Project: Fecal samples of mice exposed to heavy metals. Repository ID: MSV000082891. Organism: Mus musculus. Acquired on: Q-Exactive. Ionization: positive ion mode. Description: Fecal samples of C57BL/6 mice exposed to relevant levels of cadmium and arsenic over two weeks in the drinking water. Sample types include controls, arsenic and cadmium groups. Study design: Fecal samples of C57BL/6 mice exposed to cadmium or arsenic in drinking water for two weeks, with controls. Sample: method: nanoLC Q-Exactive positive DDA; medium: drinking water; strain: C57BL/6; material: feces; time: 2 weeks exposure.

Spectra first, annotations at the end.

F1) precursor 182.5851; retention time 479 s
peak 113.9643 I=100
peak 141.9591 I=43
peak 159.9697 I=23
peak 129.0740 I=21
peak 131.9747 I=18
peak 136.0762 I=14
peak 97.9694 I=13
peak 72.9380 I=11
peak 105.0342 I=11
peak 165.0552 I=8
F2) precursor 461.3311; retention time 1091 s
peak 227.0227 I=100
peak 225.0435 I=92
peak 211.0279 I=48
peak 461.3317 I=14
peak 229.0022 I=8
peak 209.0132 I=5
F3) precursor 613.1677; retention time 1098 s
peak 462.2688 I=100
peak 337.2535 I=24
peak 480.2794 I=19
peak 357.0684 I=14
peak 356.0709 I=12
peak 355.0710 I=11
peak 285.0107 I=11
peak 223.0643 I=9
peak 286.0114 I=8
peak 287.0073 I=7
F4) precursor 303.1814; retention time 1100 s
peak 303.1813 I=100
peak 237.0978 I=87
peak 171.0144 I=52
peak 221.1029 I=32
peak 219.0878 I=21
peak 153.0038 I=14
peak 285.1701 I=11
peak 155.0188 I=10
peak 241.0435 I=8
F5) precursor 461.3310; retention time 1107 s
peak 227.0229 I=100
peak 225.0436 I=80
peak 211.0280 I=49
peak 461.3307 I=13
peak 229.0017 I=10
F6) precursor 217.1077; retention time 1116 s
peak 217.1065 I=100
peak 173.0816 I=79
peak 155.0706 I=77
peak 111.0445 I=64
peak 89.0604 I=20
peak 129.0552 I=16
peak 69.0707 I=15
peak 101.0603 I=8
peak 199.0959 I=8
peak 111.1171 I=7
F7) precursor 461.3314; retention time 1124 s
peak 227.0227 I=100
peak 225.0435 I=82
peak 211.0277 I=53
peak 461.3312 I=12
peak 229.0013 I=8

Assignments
F1 (182.5851): No annotation.
F2 (461.3311): No annotation.
F3 (613.1677): No confident match or formula.
F4 (303.1814): No annotation.
F5 (461.3310): No confident match or formula.
F6 (217.1077): Not annotated.
F7 (461.3314): Not annotated.
